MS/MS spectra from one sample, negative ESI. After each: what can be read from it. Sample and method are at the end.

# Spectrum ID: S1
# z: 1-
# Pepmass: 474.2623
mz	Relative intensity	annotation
59.0139	6	C2H3O2-
61.9883	5
214.0484	4	C5H13NO6P-
217.0051	3
277.2174	100	C18H29O2-
277.2571	4
-> Level 3: LPE 18:3 | C23H42NO7P | [M-H]-. It comes off at 119 s. CE 30.

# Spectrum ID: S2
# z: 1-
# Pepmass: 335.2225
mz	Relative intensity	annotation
59.0138	52	C2H3O2-
61.9882	14
87.0453	16	C4H7O2-
95.9684	14
113.0608	12	C6H9O2-
151.0124	10
157.0494	11
185.8920	12
247.1713	22	C16H23O2- (C4H8O2 lost)
335.2245	100	C20H31O4- (precursor)
-> The ion is C20H31O4-. It comes off at 72 s. CE 30.

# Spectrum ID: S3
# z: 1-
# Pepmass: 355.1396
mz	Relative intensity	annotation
59.0140	26	C2H3O2-
121.0292	100	C7H5O2-
-> The ion is C17H23O8-. It comes off at 83 s. CE 30.

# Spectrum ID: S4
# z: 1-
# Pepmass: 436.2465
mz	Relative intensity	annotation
61.9883	10
78.9589	8	O3P-
121.0285	2
152.9955	15	C3H6O5P-
171.0060	16	C3H8O6P-
211.0322	2
285.9742	2
286.9734	3
287.9709	3
293.0745	2
362.2104	8	C17H33NO5P- (C3H6O2 lost)
436.2469	100	C20H39NO7P- (precursor)
-> Tentative composition C20H39NO7P-. It comes off at 75 s. CE 30.

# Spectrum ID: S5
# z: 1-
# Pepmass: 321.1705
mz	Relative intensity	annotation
59.0139	48	C2H3O2-
60.0223	16
73.0297	16	C3H5O2-
97.0658	18	C6H9O-
99.0086	100	C4H3O3-
221.1543	100	C14H21O2-
264.7797	15
317.0374	15
-> The ion is C18H25O5-. It comes off at 68 s. CE 30.

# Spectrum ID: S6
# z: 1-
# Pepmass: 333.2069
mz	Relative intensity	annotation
57.0346	17	C3H5O-
59.0137	100	C2H3O2-
63.0122	8
87.0089	27	C3H3O3-
95.0501	19	C6H7O-
97.0661	11	C6H9O-
99.0441	9
113.0613	21	C6H9O2-
143.0718	13	C7H11O3-
296.0736	7
-> The ion is C20H29O4-. It comes off at 71 s. CE 30.

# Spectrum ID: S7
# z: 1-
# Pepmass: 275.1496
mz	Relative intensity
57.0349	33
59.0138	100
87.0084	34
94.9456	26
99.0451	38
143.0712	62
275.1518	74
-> No annotation. It comes off at 69 s. CE 30.

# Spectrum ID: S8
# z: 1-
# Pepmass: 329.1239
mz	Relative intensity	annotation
50.0430	20
50.0466	21
59.0137	100	C2H3O2-
66.9433	21
87.0088	50	C3H3O3-
-> The ion is C15H21O8-. It comes off at 86 s. CE 30.

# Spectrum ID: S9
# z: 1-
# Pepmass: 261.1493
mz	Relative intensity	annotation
59.0138	28	C2H3O2-
73.0298	5	C3H5O2-
81.1044	6
87.0087	13	C3H3O3-
152.0477	100	C8H8O3-•
168.8679	6
261.1477	13	C16H21O3- (precursor)
-> The ion is C16H21O3-. It comes off at 72 s. CE 30.

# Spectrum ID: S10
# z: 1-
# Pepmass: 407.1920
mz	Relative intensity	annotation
59.0139	100	C2H3O2-
72.9436	44
87.0090	82	C3H3O3-
95.0503	53	C6H7O-
97.0671	51
113.0610	99	C6H9O2-
-> Tentative composition C18H31O10-. It comes off at 70 s. CE 30.

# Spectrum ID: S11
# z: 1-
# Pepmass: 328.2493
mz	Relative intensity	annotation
59.0138	100	C2H3O2-
-> The ion is C18H34NO4-. It comes off at 121 s. CE 30.

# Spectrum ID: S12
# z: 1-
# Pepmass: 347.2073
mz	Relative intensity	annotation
59.0138	100	C2H3O2-
88.8941	13
99.0454	16	C5H7O2-
129.0927	47	C7H13O2-
287.1144	21
-> The ion is C17H31O7-. It comes off at 72 s. CE 30.

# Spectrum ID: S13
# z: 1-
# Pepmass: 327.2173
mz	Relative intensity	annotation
53.9932	29
59.0139	100	C2H3O2-
87.0088	39	C3H3O3-
297.3380	31
-> The ion is C18H31O5-. It comes off at 105 s. CE 30.

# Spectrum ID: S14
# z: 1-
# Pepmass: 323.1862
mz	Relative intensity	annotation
50.0472	13
59.0137	100	C2H3O2-
245.1596	15
-> The ion is C18H27O5-. It comes off at 60 s. CE 30.

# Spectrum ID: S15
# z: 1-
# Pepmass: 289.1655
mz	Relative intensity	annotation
57.0348	10	C3H5O-
59.0138	100	C2H3O2-
108.9527	10
113.0607	12	C6H9O2-
-> The ion is C14H25O6-. It comes off at 51 s. CE 30.

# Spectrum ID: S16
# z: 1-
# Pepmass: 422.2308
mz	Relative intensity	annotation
59.0135	3	C2H3O2-
61.9885	13
78.9592	11	O3P-
114.9801	3
150.1345	4
152.9959	20	C3H6O5P-
171.0063	18	C3H8O6P-
211.1413	4
266.8396	4
348.1935	6
384.1941	4
422.2316	100	C19H37NO7P- (precursor)
-> Tentative composition C19H37NO7P-. It comes off at 66 s. CE 30.

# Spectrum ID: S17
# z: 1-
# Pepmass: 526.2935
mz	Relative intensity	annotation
59.0139	6	C2H3O2-
61.9884	6
149.0376	4
168.0437	4	C4H11NO4P-
224.0692	20	C7H15NO5P-
227.2016	6	C14H27O2-
242.0789	5
257.2278	21	C19H29-
279.0482	4
301.2171	100	C20H29O2-
509.9635	4
526.2921	15	C27H45NO7P- (precursor)
-> The ion is C27H45NO7P-. It comes off at 110 s. CE 30.

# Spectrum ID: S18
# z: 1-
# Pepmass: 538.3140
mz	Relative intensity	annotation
59.0139	13	C2H3O2-
61.9882	12
239.2016	100	C15H27O2-
464.2764	52
-> The ion is C25H49NO9P-. Likely class: Glycerophospholipids. It comes off at 109 s. CE 30.

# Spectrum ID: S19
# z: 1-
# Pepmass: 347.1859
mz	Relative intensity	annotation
59.0138	100	C2H3O2-
157.9359	12
265.1491	21
343.7878	12
-> The ion is C20H27O5-. It comes off at 57 s. CE 30.

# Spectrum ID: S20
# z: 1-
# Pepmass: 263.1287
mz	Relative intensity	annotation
59.0138	63	C2H3O2-
123.0453	18	C7H7O2-
124.0530	26	C7H8O2-•
134.0381	14	C8H6O2-•
166.9208	13
188.7795	13
193.1227	100	C12H17O2- (C3H2O2 lost)
263.1309	29	C15H19O4- (precursor)
-> The ion is C15H19O4-. It comes off at 52 s. CE 30.

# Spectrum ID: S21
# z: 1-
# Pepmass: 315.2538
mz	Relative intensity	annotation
50.9776	6
59.0138	100	C2H3O2-
60.0174	8
63.0447	7	C2H7O2-
83.0503	7	C5H7O-
87.0087	15	C3H3O3-
110.0361	7
315.2541	60	C18H35O4- (precursor)
-> The ion is C18H35O4-. It comes off at 108 s. CE 30.

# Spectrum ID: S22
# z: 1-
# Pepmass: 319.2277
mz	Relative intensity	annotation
59.0138	100	C2H3O2-
87.0088	34	C3H3O3-
94.0439	15
97.0657	19	C6H9O-
175.0289	21
218.0620	15
264.1532	18
288.8308	19
301.2180	34	C20H29O2- (H2O lost)
319.2296	88	C20H31O3- (precursor)
-> Likely formula C20H32O3 ([M-H]-, ion C20H31O3-). It comes off at 105 s. CE 30.

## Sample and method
Mass spectrometer: Thermo Orbitrap ID-X Tribrid
Study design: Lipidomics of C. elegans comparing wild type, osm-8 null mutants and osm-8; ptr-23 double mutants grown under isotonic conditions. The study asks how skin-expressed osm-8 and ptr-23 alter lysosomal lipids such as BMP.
Run type: pooled QC
Method: negative mode lipidomics, C18
This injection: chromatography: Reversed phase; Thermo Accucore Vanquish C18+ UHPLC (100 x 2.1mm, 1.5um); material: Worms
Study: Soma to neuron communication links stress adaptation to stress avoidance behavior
